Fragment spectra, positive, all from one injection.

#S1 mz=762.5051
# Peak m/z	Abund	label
184.0226	4
313.2932	6
364.2552	16
399.2485	98
399.8627	3
522.3778	3
577.5504	8
621.4896	100	C41H65O4+
719.5114	3
744.5344	40
745.4752	2
Call: Lipid: PE 38:7 (C43H72NO8P, [M+H]+). Retention 38.2 min.

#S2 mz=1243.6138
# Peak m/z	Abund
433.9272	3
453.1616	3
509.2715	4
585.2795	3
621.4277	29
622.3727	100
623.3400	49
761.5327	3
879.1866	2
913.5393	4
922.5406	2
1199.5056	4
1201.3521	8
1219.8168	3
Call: No annotation. Retention 35.0 min.

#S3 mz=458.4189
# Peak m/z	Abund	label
156.1384	7	C9H18NO+
174.1489	38	C9H20NO2+
325.3101	100	C21H41O2+
440.4100	5	C27H54NO3+ (loss of H2O)
458.4207	91	C27H56NO4+ precursor
Call: Likely formula C27H55NO4 ([M+H]+, ion C27H56NO4+). Retention 39.1 min.
Chance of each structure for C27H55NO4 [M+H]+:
- 10% CCCCCCCCCCCCCCCCCC(=O)OC(C)CN(CC(C)O)CC(C)O (in silico)
- 90% other

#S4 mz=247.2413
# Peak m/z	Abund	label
93.0699	6	C7H9+
95.0855	10	C7H11+
97.1012	2	C7H13+
107.0855	11	C8H11+
109.1011	7	C8H13+
121.1011	21	C9H13+
123.1168	4	C9H15+
135.1167	32	C10H15+
137.1322	3	C10H17+
149.1323	25	C11H17+ (loss of C7H14)
151.1480	3	C11H19+ (loss of C7H12)
163.1479	15	C12H19+ (loss of C6H12)
165.1634	4	C12H21+ (loss of C6H10)
177.1635	10	C13H21+ (loss of C5H10)
179.1795	1
191.1792	8	C14H23+ (loss of C4H8)
205.1949	4	C15H25+ (loss of C3H6)
247.2417	100	C18H31+ precursor
Call: Ion formula C18H31+; adduct and structure open. Retention 33.6 min.

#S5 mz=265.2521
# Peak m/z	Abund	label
95.0855	13	C7H11+
97.0648	5	C6H9O+
97.1012	16	C7H13+
107.0855	4	C8H11+
109.1012	11	C8H13+
111.0804	7	C7H11O+
111.1168	9	C8H15+
121.1011	10	C9H13+
123.1167	6	C9H15+
125.0961	4	C8H13O+
135.1167	12	C10H15+
137.1322	3	C10H17+
149.1324	9	C11H17+
163.1479	5	C12H19+
222.9765	4
223.9777	3
247.2419	20	C18H31+ (loss of H2O)
265.2523	100	C18H33O+ precursor
Call: Ion formula C18H33O+; adduct and structure open. Retention 39.7 min.

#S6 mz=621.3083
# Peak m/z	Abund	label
147.1168	4	C11H15+
159.0805	2	C11H11O+
213.1635	2	C16H21+
215.1429	6	C15H19O+
223.0517	10	C11H12O3P+
243.1739	2	C17H23O+
244.9969	2	C5H11O7P2+
271.2055	13	C19H27O+
279.1143	12	C15H20O3P+
295.1093	2	C15H20O4P+
321.0288	2	C11H15O7P2+
335.1768	7	C19H28O3P+
377.0911	5	C15H23O7P2+
433.1536	23	C19H31O7P2+
453.1223	11	C21H27O7P2+
509.1854	22	C25H35O7P2+
565.2461	3	C29H43O7P2+ (loss of C4H8)
621.3103	100	C33H51O7P2+ precursor
Call: Likely formula C33H50O7P2 ([M+H]+, ion C33H51O7P2+). Class: Benzene and substituted derivatives. Retention 34.8 min.
Chance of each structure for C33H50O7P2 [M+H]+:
- 30% CC(C)(C)c1ccc(OP2OCC3(CO2)COP(=O)(Oc2ccc(C(C)(C)C)cc2C(C)(C)C)OC3)c(C(C)(C)C)c1
- 4% CC(C)(C)c1ccc(OP2(=O)OCC3(CO2)COP(=O)(c2ccc(C(C)(C)C)cc2C(C)(C)C)OC3)c(C(C)(C)C)c1 (in silico)
- 66% other

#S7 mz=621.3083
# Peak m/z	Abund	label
121.1010	1	C9H13+
147.1169	1	C11H15+
159.0804	2	C11H11O+
193.0415	1
213.1641	2	C16H21+
215.1432	4	C15H19O+
223.0520	3	C11H12O3P+
241.1957	1	C18H25+
243.1744	2	C17H23O+
271.2058	10	C19H27O+
279.1148	8	C15H20O3P+
335.1771	11	C19H28O3P+
377.0903	1	C15H23O7P2+
433.1536	10	C19H31O7P2+
453.1234	5	C21H27O7P2+
509.1855	16	C25H35O7P2+
565.2476	4	C29H43O7P2+ (loss of C4H8)
621.3105	100	C33H51O7P2+ precursor
Call: Likely formula C33H50O7P2 ([M+H]+, ion C33H51O7P2+). Class: Benzene and substituted derivatives. Retention 39.8 min.
Chance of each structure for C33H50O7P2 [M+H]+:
- 30% CC(C)(C)c1ccc(OP2OCC3(CO2)COP(=O)(Oc2ccc(C(C)(C)C)cc2C(C)(C)C)OC3)c(C(C)(C)C)c1
- 4% CC(C)(C)c1ccc(OP2(=O)OCC3(CO2)COP(=O)(c2ccc(C(C)(C)C)cc2C(C)(C)C)OC3)c(C(C)(C)C)c1 (in silico)
- 66% other

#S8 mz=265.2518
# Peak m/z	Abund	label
93.0699	7	C7H9+
95.0856	30	C7H11+
97.0648	13	C6H9O+
97.1012	31	C7H13+
107.0855	10	C8H11+
109.1012	25	C8H13+
111.0804	17	C7H11O+
111.1169	16	C8H15+
121.1012	20	C9H13+
123.1168	12	C9H15+
125.0960	9	C8H13O+
135.1168	24	C10H15+
139.1116	6	C9H15O+
149.1324	16	C11H17+
163.1479	8	C12H19+
222.9765	7
247.2418	23	C18H31+ (loss of H2O)
265.2523	100	C18H33O+ precursor
Call: Ion formula C18H33O+; adduct and structure open. Class: Fatty Acyls. Retention 36.6 min.

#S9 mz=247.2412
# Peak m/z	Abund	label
93.0698	3	C7H9+
95.0855	5	C7H11+
97.1011	1	C7H13+
107.0855	5	C8H11+
109.1011	4	C8H13+
121.1011	12	C9H13+
123.1167	2	C9H15+
124.0870	1
135.1167	19	C10H15+
137.1323	2	C10H17+
149.1323	15	C11H17+ (loss of C7H14)
151.1479	2	C11H19+ (loss of C7H12)
163.1478	9	C12H19+ (loss of C6H12)
165.1637	3	C12H21+ (loss of C6H10)
177.1635	7	C13H21+ (loss of C5H10)
191.1791	5	C14H23+ (loss of C4H8)
205.1948	2	C15H25+ (loss of C3H6)
247.2417	100	C18H31+ precursor
Call: Ion formula C18H31+; adduct and structure open. Retention 38.4 min.

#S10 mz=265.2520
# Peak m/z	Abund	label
95.0856	12	C7H11+
97.0649	4	C6H9O+
97.1012	14	C7H13+
107.0856	3	C8H11+
109.1012	11	C8H13+
111.0805	6	C7H11O+
111.1169	8	C8H15+
121.1012	8	C9H13+
123.1168	5	C9H15+
125.0961	3	C8H13O+
135.1168	11	C10H15+
137.1324	3	C10H17+
149.1325	8	C11H17+
151.1480	3	C11H19+
163.1480	5	C12H19+
177.1636	3	C13H21+ (loss of C5H12O)
247.2420	21	C18H31+ (loss of H2O)
265.2524	100	C18H33O+ precursor
Call: Ion formula C18H33O+; adduct and structure open. Retention 33.3 min.

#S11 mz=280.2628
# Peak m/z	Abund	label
95.0856	8	C7H11+
109.1013	9	C8H13+
114.0914	5	C6H12NO+
123.1169	7	C9H15+
128.1070	5	C7H14NO+
135.1169	5	C10H15+
142.1226	5	C8H16NO+
149.1326	6	C11H17+
151.1482	5	C11H19+
156.1383	4	C9H18NO+
161.1324	4
163.1481	5	C12H19+
165.1638	7	C12H21+
175.1482	4
179.1794	5	C13H23+
245.2263	43	C18H29+ (loss of H2O + NH3)
263.2371	67	C18H31O+ (loss of NH3)
280.2634	100	C18H34NO+ precursor
Call: Ion formula C18H34NO+; adduct and structure open. Retention 34.5 min.

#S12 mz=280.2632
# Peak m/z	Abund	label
95.0856	8	C7H11+
109.1012	8	C8H13+
114.0913	5	C6H12NO+
121.1012	5	C9H13+
123.1168	6	C9H15+
128.1070	6	C7H14NO+
135.1169	4	C10H15+
137.1324	4	C10H17+
142.1225	4	C8H16NO+
149.1324	5	C11H17+
151.1480	5	C11H19+
161.1324	5
163.1480	5	C12H19+
165.1636	7	C12H21+
179.1794	5	C13H23+
245.2262	42	C18H29+ (loss of H2O + NH3)
263.2370	69	C18H31O+ (loss of NH3)
280.2633	100	C18H34NO+ precursor
Call: Ion formula C18H34NO+; adduct and structure open. Class: Fatty Acyls. Retention 36.2 min.

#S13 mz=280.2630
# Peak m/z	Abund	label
95.0856	8	C7H11+
109.1013	9	C8H13+
114.0914	5	C6H12NO+
121.1013	4	C9H13+
123.1169	6	C9H15+
128.1070	5	C7H14NO+
135.1169	5	C10H15+
137.1325	4	C10H17+
142.1226	5	C8H16NO+
149.1325	6	C11H17+
151.1482	5	C11H19+
161.1325	5
163.1481	6	C12H19+
165.1638	6	C12H21+
179.1795	5	C13H23+
245.2264	44	C18H29+ (loss of H2O + NH3)
263.2371	68	C18H31O+ (loss of NH3)
280.2634	100	C18H34NO+ precursor
Call: Ion formula C18H34NO+; adduct and structure open. Retention 33.4 min.

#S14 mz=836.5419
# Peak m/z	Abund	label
91.0543	7	C7H7+
117.0701	6	C9H9+
119.0859	6	C9H11+
124.9380	6
131.0851	8	C10H11+
142.9484	7
184.0733	73
207.9973	12
311.2319	6
341.3043	33	C21H41O3+
485.2028	12
486.2037	14
509.2034	100
651.5344	44
735.4983	6
738.5669	7	C46H76NO6+ (loss of H3PO4)
749.5007	14
836.5427	10	C46H79NO10P+ precursor
Call: Lipid: PS 40:6 (C46H78NO10P, [M+H]+). Retention 38.1 min.

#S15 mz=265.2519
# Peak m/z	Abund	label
93.0700	7	C7H9+
95.0856	28	C7H11+
97.0649	13	C6H9O+
97.1013	29	C7H13+
107.0856	9	C8H11+
109.1012	22	C8H13+
111.0805	13	C7H11O+
111.1169	15	C8H15+
121.1012	19	C9H13+
123.1169	11	C9H15+
125.0961	8	C8H13O+
135.1169	22	C10H15+
139.1118	6	C9H15O+
149.1325	16	C11H17+
163.1481	8	C12H19+
222.9765	6
247.2421	24	C18H31+ (loss of H2O)
265.2524	100	C18H33O+ precursor
Call: Ion formula C18H33O+; adduct and structure open. Class: Fatty Acyls. Retention 34.5 min.

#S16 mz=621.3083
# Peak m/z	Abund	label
147.1167	3	C11H15+
159.0804	3	C11H11O+
213.1635	3	C16H21+
215.1429	8	C15H19O+
223.0518	11	C11H12O3P+
243.1740	2	C17H23O+
244.9975	2	C5H11O7P2+
271.2056	15	C19H27O+
279.1144	14	C15H20O3P+
295.1092	2	C15H20O4P+
321.0287	2	C11H15O7P2+
335.1767	8	C19H28O3P+
377.0913	4	C15H23O7P2+
433.1536	27	C19H31O7P2+
453.1222	11	C21H27O7P2+
509.1854	23	C25H35O7P2+
565.2481	3	C29H43O7P2+ (loss of C4H8)
621.3104	100	C33H51O7P2+ precursor
Call: Likely formula C33H50O7P2 ([M+H]+, ion C33H51O7P2+). Retention 35.8 min.
Chance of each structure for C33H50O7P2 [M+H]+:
- 30% CC(C)(C)c1ccc(OP2OCC3(CO2)COP(=O)(Oc2ccc(C(C)(C)C)cc2C(C)(C)C)OC3)c(C(C)(C)C)c1
- 4% CC(C)(C)c1ccc(OP2(=O)OCC3(CO2)COP(=O)(c2ccc(C(C)(C)C)cc2C(C)(C)C)OC3)c(C(C)(C)C)c1 (in silico)
- 66% other

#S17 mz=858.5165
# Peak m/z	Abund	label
91.0543	15	C7H7+
93.0699	10	C7H9+
95.0858	10	C7H11+
105.0698	13	C8H9+
117.0697	8	C9H9+
119.0854	15	C9H11+
120.9660	19
121.1012	8	C9H13+
131.0853	11	C10H11+
133.1012	9	C10H13+
147.1166	7	C11H15+
184.0731	51
207.9978	100	C3H8NNaO6P+
386.2763	10
387.2792	7
651.5347	16
673.5144	49
760.4301	12
Call: Likely formula C46H78NO10P ([M+Na]+, ion C46H78NNaO10P+). Class: Glycerophospholipids. Retention 37.9 min.

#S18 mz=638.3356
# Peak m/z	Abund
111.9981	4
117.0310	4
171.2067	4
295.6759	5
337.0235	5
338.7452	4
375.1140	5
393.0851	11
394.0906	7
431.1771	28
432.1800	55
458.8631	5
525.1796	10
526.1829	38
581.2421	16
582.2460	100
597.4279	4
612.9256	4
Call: Not annotated. Retention 37.1 min.

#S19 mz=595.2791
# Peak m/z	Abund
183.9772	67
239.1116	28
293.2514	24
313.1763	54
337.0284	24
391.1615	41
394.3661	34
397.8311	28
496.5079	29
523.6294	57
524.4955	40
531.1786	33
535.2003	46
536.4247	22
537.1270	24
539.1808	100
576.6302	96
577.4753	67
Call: No annotation. Retention 35.6 min.

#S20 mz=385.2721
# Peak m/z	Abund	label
91.0542	91	C7H7+
93.0699	100	C7H9+
95.0855	61	C7H11+
105.0699	77	C8H9+
107.0855	49	C8H11+
109.1011	20	C8H13+
117.0698	47	C9H9+
119.0854	74	C9H11+
121.1010	35	C9H13+
129.0697	18	C10H9+
131.0853	72	C10H11+
133.1010	46	C10H13+
143.0853	24	C11H11+
145.1010	43	C11H13+
147.1168	24	C11H15+
157.1011	19	C12H13+
159.1167	28	C12H15+
385.2735	77	C25H37O3+ precursor
Call: Ion formula C25H37O3+; adduct and structure open. Retention 35.4 min.

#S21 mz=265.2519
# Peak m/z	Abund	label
95.0856	17	C7H11+
97.0648	7	C6H9O+
97.1012	19	C7H13+
107.0855	5	C8H11+
109.1012	15	C8H13+
111.0804	9	C7H11O+
111.1169	11	C8H15+
121.1012	12	C9H13+
123.1168	8	C9H15+
125.0961	5	C8H13O+
135.1167	15	C10H15+
137.1324	4	C10H17+
149.1324	11	C11H17+
151.1480	4	C11H19+
163.1480	6	C12H19+
222.9764	5
247.2419	22	C18H31+ (loss of H2O)
265.2523	100	C18H33O+ precursor
Call: Ion formula C18H33O+; adduct and structure open. Class: Fatty Acyls. Retention 37.6 min.

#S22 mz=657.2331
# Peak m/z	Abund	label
121.0287	14	C7H5O2+
126.0549	19	C6H8NO2+
138.0547	27	C7H8NO2+
144.0653	28	C6H10NO3+
167.0338	32	C8H7O4+
168.0654	13	C8H10NO3+
179.0334	13	C9H7O4+
186.0758	56	C8H12NO4+
196.0602	8	C9H10NO4+
197.0442	24	C9H9O5+
204.0862	35	C8H14NO5+
214.0707	8	C9H12NO5+
215.0540	11	C9H11O6+
232.0810	8	C9H14NO6+
256.0811	14	C11H14NO6+
274.0917	100	C11H16NO7+
292.1020	17	C11H18NO8+
366.1400	5	C14H24NO10+
Call: C25H42N2O19, seen as [M+H-H2O]+. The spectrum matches 3'-SLN, CC(=O)NC1C(O)OC(CO)C(OC2OC(CO)C(O)C(OC3(C(=O)O)CC(O)C(NC(C)=O)C(C(O)C(O)CO)O3)C2O)C1O (MSI level 2). No standard was run, so an isomer is possible. Retention 38.6 min.

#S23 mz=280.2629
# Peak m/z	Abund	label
95.0856	16	C7H11+
109.1012	16	C8H13+
114.0914	9	C6H12NO+
121.1012	8	C9H13+
123.1168	11	C9H15+
128.1070	8	C7H14NO+
133.1012	8	C10H13+
135.1168	9	C10H15+
137.1324	8	C10H17+
149.1325	11	C11H17+
151.1481	8	C11H19+
161.1324	8
163.1481	8	C12H19+
165.1637	10	C12H21+
179.1794	8	C13H23+
245.2262	65	C18H29+ (loss of H2O + NH3)
263.2370	91	C18H31O+ (loss of NH3)
280.2633	100	C18H34NO+ precursor
Call: Ion formula C18H34NO+; adduct and structure open. Retention 39.3 min.

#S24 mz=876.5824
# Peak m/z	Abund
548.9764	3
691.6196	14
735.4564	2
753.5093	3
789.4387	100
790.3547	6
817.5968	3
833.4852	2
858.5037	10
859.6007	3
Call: No annotation. Retention 39.8 min.

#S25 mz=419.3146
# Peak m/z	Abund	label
121.1018	2
149.0232	100	C8H5O3+
208.0690	4
336.2260	5
401.3787	2
402.2734	5
419.3113	46	C26H43O4+ precursor
Call: Likely formula C26H42O4 ([M+H]+, ion C26H43O4+). Class: Benzene and substituted derivatives. Retention 37.9 min.
Chance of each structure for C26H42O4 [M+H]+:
- 30% Diisononyl phthalate, CC(C)CCCCCCOC(=O)c1ccccc1C(=O)OCCCCCCC(C)C
- 7% Octyl decyl phthalate, CCCCCCCCCCOC(=O)c1ccccc1C(=O)OCCCCCCCC
- 6% 2-(16-methylheptadecoxycarbonyl)benzoic acid, CC(C)CCCCCCCCCCCCCCCOC(=O)c1ccccc1C(=O)O
- 5% 2-octadecoxycarbonylbenzoic acid, CCCCCCCCCCCCCCCCCCOC(=O)c1ccccc1C(=O)O
- 4% Di(2-nonyl) phthalate, CCCCCCCC(C)OC(=O)c1ccccc1C(=O)OC(C)CCCCCCC
- 48% other

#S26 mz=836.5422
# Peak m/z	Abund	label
91.0539	4	C7H7+
95.0854	7	C7H11+
109.1012	6	C8H13+
131.0853	4
184.0731	100	C5H15NO4P+
207.9982	5
309.2233	5
341.3039	17	C21H41O3+
342.3106	4
400.1492	9
618.3048	7
651.5342	29
653.4735	18	C34H70O9P+
677.4717	5
695.4856	18
749.4964	16
777.4639	7
793.4624	7
Call: Lipid PS 40:6 (C46H78NO10P, [M+H]+); chains and positions are not fixed. Retention 33.4 min.

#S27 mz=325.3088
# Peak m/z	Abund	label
95.0856	35	C7H11+
97.1013	18	C7H13+
103.0754	10	C5H11O2+
109.1012	23	C8H13+
111.1169	7	C8H15+
117.0913	4	C6H13O2+
121.1012	3
123.1169	14	C9H15+
125.0961	4	C8H13O+
135.1168	5	C10H15+
137.1324	6	C10H17+
139.1118	4
149.1325	4
163.1482	3
233.2267	3
253.2522	12	C17H33O+ (loss of C4H8O)
271.2631	100	C17H35O2+ (loss of C4H6)
325.3076	32	C21H41O2+ precursor
Call: Ion formula C21H41O2+; adduct and structure open. Retention 34.8 min.
Chance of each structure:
- 18% cyclobutyl heptadecanoate, CCCCCCCCCCCCCCCCC(=O)OC1CCC1 as [M+H]+
- 3% CCCCCCCCCCCCCCCCC(=O)OC(C)C(C)O as [M+H-H2O]+
- 79% other

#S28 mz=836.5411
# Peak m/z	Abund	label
91.0543	13	C7H7+
95.0856	14	C7H11+
119.0857	9	C9H11+
124.9370	11
125.0000	7	C2H6O4P+
131.0850	14	C10H11+
144.0648	7	C6H10NO3+
145.1013	8	C11H13+
167.9798	9
184.0730	100	C5H15NO4P+
219.1736	27	C15H23O+
220.1788	12
308.1243	17	C12H23NO6P+
309.1237	7	C16H22O4P+
341.3037	22	C21H41O3+
354.3038	8
509.2041	46
531.1760	7
Call: Likely formula C46H78NO10P ([M+H]+, ion C46H79NO10P+). Retention 39.6 min.

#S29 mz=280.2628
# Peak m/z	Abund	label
95.0856	8	C7H11+
109.1012	8	C8H13+
114.0914	5	C6H12NO+
121.1013	4	C9H13+
123.1168	7	C9H15+
128.1069	5	C7H14NO+
135.1168	5	C10H15+
137.1325	4	C10H17+
142.1225	4	C8H16NO+
147.1168	4	C11H15+
149.1325	5	C11H17+
151.1481	5	C11H19+
163.1480	5	C12H19+
165.1637	6	C12H21+
179.1793	5	C13H23+
245.2262	43	C18H29+ (loss of H2O + NH3)
263.2370	67	C18H31O+ (loss of NH3)
280.2633	100	C18H34NO+ precursor
Call: Ion formula C18H34NO+; adduct and structure open. Retention 37.2 min.

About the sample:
Sample origin: Mus musculus
MS platform: LTQ Orbitrap Velos
Time: 2 days
Strain: C57BL/6J
Extract: MPLEx chloroform/methanol, lipid phase
Material: brain cortex
Treatment: West Nile virus E218A mutant
Method: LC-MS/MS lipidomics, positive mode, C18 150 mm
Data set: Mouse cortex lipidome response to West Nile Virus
